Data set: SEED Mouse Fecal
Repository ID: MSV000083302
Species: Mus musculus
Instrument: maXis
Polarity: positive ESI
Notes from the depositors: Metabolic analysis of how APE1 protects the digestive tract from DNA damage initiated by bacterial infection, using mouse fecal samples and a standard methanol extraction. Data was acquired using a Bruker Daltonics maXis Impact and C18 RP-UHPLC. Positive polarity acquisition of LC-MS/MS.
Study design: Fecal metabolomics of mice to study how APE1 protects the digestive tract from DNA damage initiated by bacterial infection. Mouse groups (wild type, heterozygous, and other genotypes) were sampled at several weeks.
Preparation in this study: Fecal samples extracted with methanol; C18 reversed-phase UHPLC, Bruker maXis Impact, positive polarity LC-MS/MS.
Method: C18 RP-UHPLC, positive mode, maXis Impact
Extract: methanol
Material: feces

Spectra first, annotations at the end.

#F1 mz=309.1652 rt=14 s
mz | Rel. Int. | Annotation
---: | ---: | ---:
84.0810 | 1.000 | C5H10N+
110.0598 | 0.096 | C6H8NO+
128.0699 | 0.471 | C6H10NO2+
130.0855 | 0.625 | C6H12NO2+
142.0852 | 0.089 | C7H12NO2+
180.1014 | 0.199 | C10H14NO2+
210.1120 | 0.131 | C11H16NO3+
225.1220 | 0.487 | C11H17N2O3+
246.1324 | 0.095 | 
273.1455 | 0.171 | C12H21N2O5+
#F2 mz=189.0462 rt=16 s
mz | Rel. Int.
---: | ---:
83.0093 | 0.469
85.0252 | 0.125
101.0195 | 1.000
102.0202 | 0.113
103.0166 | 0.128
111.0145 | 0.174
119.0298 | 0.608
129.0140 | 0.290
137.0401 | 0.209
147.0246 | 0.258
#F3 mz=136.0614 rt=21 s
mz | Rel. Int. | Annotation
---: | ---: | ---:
91.0551 | 0.078 | 
92.0244 | 0.185 | C4H2N3+
93.0443 | 0.448 | 
94.0407 | 0.179 | C4H4N3+
95.0600 | 0.078 | 
110.0344 | 0.427 | 
119.0353 | 1.000 | C5H3N4+
120.0376 | 0.053 | 
121.0396 | 0.254 | 
136.0613 | 0.307 | C5H6N5+ precursor
#F4 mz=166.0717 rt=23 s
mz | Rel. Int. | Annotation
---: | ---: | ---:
77.0389 | 0.083 | 
84.0810 | 0.109 | 
91.0548 | 0.108 | 
95.0596 | 0.611 | C5H7N2+
119.0493 | 0.101 | 
123.0450 | 0.131 | 
124.0497 | 0.385 | C5H6N3O+
135.0293 | 0.092 | C5H3N4O+
149.0454 | 1.000 | C6H5N4O+
166.0721 | 0.371 | C6H8N5O+ precursor
#F5 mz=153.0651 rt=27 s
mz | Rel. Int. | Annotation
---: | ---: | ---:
80.0497 | 0.112 | C5H6N+
92.0490 | 0.448 | C6H6N+
95.0140 | 0.065 | 
108.0443 | 0.860 | C6H6NO+
110.0346 | 0.308 | 
110.0605 | 0.341 | C6H8NO+
122.0225 | 0.115 | C6H4NO2+
135.0295 | 0.683 | 
136.0389 | 1.000 | C7H6NO2+
153.0655 | 0.558 | C7H9N2O2+ precursor
#F6 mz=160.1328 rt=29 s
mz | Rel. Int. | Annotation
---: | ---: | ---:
70.0652 | 0.117 | C4H8N+
84.0814 | 0.272 | C5H10N+
85.0893 | 0.285 | 
86.0610 | 0.189 | C4H8NO+
114.1269 | 1.000 | C7H16N+
115.0541 | 0.165 | 
116.0514 | 0.096 | 
117.0579 | 0.105 | 
133.0508 | 0.103 | 
144.0475 | 0.107 | 
#F7 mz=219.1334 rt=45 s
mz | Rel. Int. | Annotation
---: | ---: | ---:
86.0974 | 1.000 | C5H12N+
95.0498 | 0.202 | C6H7O+
98.0219 | 0.150 | 
124.0750 | 0.509 | C7H10NO+
130.0638 | 0.217 | C9H8N+
132.0425 | 0.259 | 
132.1016 | 0.190 | C6H14NO2+
142.0850 | 0.151 | C7H12NO2+
158.0606 | 0.312 | 
202.1046 | 0.146 | 
#F8 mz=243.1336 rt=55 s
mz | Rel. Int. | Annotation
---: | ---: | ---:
84.0444 | 0.340 | C4H6NO+
86.0967 | 0.143 | C5H12N+
91.0559 | 0.085 | 
137.0581 | 0.145 | 
144.0438 | 0.101 | C9H6NO+
147.0447 | 0.086 | C9H7O2+
149.1041 | 0.086 | 
162.0559 | 0.233 | C9H8NO2+
164.0712 | 0.153 | C9H10NO2+
165.0545 | 1.000 | C9H9O3+
#F9 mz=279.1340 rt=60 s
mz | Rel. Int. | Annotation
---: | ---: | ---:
84.0453 | 0.110 | C4H6NO+
84.0783 | 0.089 | 
91.0555 | 0.294 | 
114.0570 | 0.097 | 
116.0697 | 0.090 | C5H10NO2+
119.0489 | 0.176 | C8H7O+
120.0802 | 0.415 | C8H10N+
123.0807 | 0.411 | C8H11O+
132.0643 | 0.218 | C5H10NO3+
136.0749 | 1.000 | C8H10NO+
#F10 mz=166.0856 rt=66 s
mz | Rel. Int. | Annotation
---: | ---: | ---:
79.0559 | 0.068 | 
80.0499 | 0.084 | C5H6N+
84.9587 | 0.082 | 
103.0562 | 0.066 | 
107.0501 | 0.445 | C7H7O+
109.0520 | 1.000 | C6H7NO+•
124.0756 | 0.424 | C7H10NO+
133.0727 | 0.063 | 
134.0838 | 0.060 | 
166.0822 | 0.068 | 
#F11 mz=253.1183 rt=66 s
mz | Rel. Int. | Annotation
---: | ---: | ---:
84.0810 | 0.099 | C5H10N+
103.0547 | 0.075 | C8H7+
120.0801 | 1.000 | C8H10N+
121.0818 | 0.087 | 
130.0869 | 0.086 | C6H12NO2+
144.0797 | 0.088 | C10H10N+
146.0967 | 0.068 | C10H12N+
148.1117 | 0.316 | C10H14N+
162.0572 | 0.065 | 
163.1207 | 0.102 | 
#F12 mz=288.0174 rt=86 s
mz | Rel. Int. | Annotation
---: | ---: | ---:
93.0691 | 0.026 | 
105.0703 | 0.026 | 
129.1017 | 0.041 | 
133.0513 | 0.042 | 
144.0429 | 0.048 | 
147.1144 | 0.026 | 
161.0490 | 0.029 | 
162.0537 | 1.000 | C9H8NO2+
163.0585 | 0.106 | 
242.0101 | 0.128 | C9H8NO5S+
#F13 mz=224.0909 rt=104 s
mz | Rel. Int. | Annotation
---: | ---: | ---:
91.0549 | 0.065 | C7H7+
107.0487 | 1.000 | C7H7O+
108.0539 | 0.057 | 
121.0653 | 0.098 | C8H9O+
123.0423 | 0.056 | 
136.0757 | 0.061 | C8H10NO+
151.0388 | 0.304 | C8H7O3+
161.1069 | 0.171 | 
162.0562 | 0.050 | 
164.0724 | 0.091 | 
#F14 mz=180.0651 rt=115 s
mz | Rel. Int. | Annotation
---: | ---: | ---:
77.0387 | 0.152 | C6H5+
95.0497 | 0.109 | C6H7O+
97.9681 | 0.042 | 
104.0489 | 0.032 | 
105.0334 | 1.000 | C7H5O+
106.0392 | 0.023 | 
113.9661 | 0.031 | 
123.0847 | 0.021 | 
132.0418 | 0.029 | 
141.9562 | 0.018 | 
#F15 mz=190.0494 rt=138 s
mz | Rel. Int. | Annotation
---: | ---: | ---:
89.0392 | 0.128 | C7H5+
92.0494 | 0.098 | C6H6N+
107.0495 | 0.065 | C7H7O+
116.0489 | 0.680 | C8H6N+
117.0534 | 0.066 | 
134.0591 | 0.299 | C8H8NO+
144.0436 | 0.969 | C9H6NO+
148.0386 | 0.165 | C8H6NO2+
162.0547 | 1.000 | C9H8NO2+
163.0568 | 0.100 | 
#F16 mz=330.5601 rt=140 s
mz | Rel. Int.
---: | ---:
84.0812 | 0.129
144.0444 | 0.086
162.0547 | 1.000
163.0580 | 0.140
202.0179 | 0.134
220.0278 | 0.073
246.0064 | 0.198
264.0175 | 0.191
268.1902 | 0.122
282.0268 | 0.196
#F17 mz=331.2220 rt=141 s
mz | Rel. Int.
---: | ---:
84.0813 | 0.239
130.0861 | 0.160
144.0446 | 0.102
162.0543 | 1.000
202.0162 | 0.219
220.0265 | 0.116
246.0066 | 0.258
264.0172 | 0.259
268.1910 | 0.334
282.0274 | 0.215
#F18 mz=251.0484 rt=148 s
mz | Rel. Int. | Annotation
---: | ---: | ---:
88.0401 | 0.068 | C3H6NO2+
120.0447 | 0.203 | C7H6NO+
122.0274 | 0.089 | 
130.0280 | 0.177 | 
146.0594 | 0.070 | C9H8NO+
147.0549 | 1.000 | C8H7N2O+
148.0576 | 0.088 | 
164.0157 | 0.124 | C8H6NOS+
178.0307 | 0.171 | C9H8NOS+
251.0475 | 0.058 | C11H11N2O3S+ precursor
#F19 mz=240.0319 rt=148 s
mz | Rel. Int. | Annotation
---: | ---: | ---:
84.0815 | 0.116 | 
105.0686 | 0.107 | C8H9+
133.0524 | 0.296 | C8H7NO+•
144.0446 | 0.315 | C9H6NO+
148.0375 | 0.145 | 
161.0469 | 0.836 | C9H7NO2+•
162.0545 | 1.000 | C9H8NO2+
164.0155 | 0.755 | C8H6NOS+
176.0330 | 0.237 | C9H6NO3+
240.0331 | 0.680 | C10H10NO4S+ precursor
#F20 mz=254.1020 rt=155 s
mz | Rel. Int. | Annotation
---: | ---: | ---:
84.0845 | 0.050 | 
91.0541 | 0.377 | C7H7+
110.0703 | 0.071 | 
120.0823 | 0.052 | 
122.0364 | 0.105 | C7H6O2+•
137.0597 | 1.000 | C8H9O2+
138.0630 | 0.057 | 
190.1210 | 0.064 | 
194.0794 | 0.073 | C10H12NO3+
252.1596 | 0.111 | 

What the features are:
F1 (309.1652): Tentative: fructosyl-lysine (C12H24N2O7, [M+H]+), OC(C(=O)CNCCCCC(N)C(=O)O)C(O)C(O)CO, or a close isomer. Class: Organic acids and derivatives / Carboxylic acids and derivatives.
F2 (189.0462): Unknown.
F3 (136.0614): Ion formula C5H6N5+; adduct and structure open. Likely class: Imidazopyrimidines. Estimated probability 1.00.
F4 (166.0717): Likely formula C6H7N5O ([M+H]+, ion C6H8N5O+). Likely class: Imidazopyrimidines.
Structure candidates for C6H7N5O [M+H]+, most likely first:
  7-MeG, Cn1cnc2nc(N)nc(O)c21: 0.13
  1-Methylguanine, Cn1c(N)nc2nc[nH]c2c1=O: 0.09
  not listed: 0.78
F5 (153.0651): Best structure, with high confidence: N1-Methyl-2-pyridone-5-carboxamide, Cn1cc(C(N)=O)ccc1=O (C7H8N2O2, [M+H]+). Likely class: Pyridines and derivatives. Estimated probability 0.93.
Structure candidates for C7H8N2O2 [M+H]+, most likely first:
  N1-Methyl-2-pyridone-5-carboxamide, Cn1cc(C(N)=O)ccc1=O: 0.93
  not listed: 0.07
F6 (160.1328): Ion formula C8H18NO2+; adduct and structure open. Likely class: Carboxylic acids and derivatives.
F7 (219.1334): Likely formula C9H18N2O4 ([M+H]+, ion C9H19N2O4+). Likely class: Carboxylic acids and derivatives. Estimated probability 0.93.
F8 (243.1336): Ion formula C11H19N2O4+; adduct and structure open. Estimated probability 0.98.
F9 (279.1340): Likely formula C14H18N2O4 ([M+H]+, ion C14H19N2O4+). Likely class: Carboxylic acids and derivatives.
Structure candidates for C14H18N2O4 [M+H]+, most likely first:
  NC(Cc1ccccc1)C(=O)N1CC(O)CC1C(=O)O: 0.08
  prolyltyrosine, O=C(O)C(Cc1ccc(O)cc1)NC(=O)C1CCCN1: 0.05
  not listed: 0.87
F10 (166.0856): Likely formula C9H11NO2 ([M+H]+, ion C9H12NO2+).
Structure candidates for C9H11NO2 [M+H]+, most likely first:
  N-(4-hydroxy-2-methylphenyl)acetamide, CC(=O)Nc1ccc(O)cc1C: 0.21
  not listed: 0.79
F11 (253.1183): Likely formula C12H16N2O4 ([M+H]+, ion C12H17N2O4+). Likely class: Carboxylic acids and derivatives.
F12 (288.0174): Likely formula C10H9NO7S ([M+H]+, ion C10H10NO7S+).
Structure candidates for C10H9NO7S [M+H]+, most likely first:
  O=C(O)CC1C(=O)Nc2ccc(OS(=O)(=O)O)cc21 (in silico): 0.17
  not listed: 0.83
F13 (224.0909): Ion formula C11H14NO4+; adduct and structure open. Estimated probability 0.99.
F14 (180.0651): Ion formula C9H10NO3+; adduct and structure open. Likely class: Benzene and substituted derivatives. Estimated probability 1.00.
F15 (190.0494): Ion formula C10H8NO3+; adduct and structure open.
F16 (330.5601): Unknown.
F17 (331.2220): Unassigned.
F18 (251.0484): Likely formula C11H10N2O3S ([M+H]+, ion C11H11N2O3S+).
Structure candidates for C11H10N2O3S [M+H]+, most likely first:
  O=C(O)C1CSC2(N1)C(=O)Nc1ccccc12: 0.19
  O=C(O)C1CSC2Nc3ccccc3C(=O)N21 (in silico): 0.08
  not listed: 0.73
F19 (240.0319): Likely formula C10H9NO4S ([M+H]+, ion C10H10NO4S+).
Structure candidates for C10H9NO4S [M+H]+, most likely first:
  4-hydroxy-3-methylsulfonyl-1H-quinolin-2-one, CS(=O)(=O)c1c(O)c2ccccc2[nH]c1=O: 0.46
  not listed: 0.54
F20 (254.1020): Ion formula C12H16NO5+; adduct and structure open. Estimated probability 0.95.
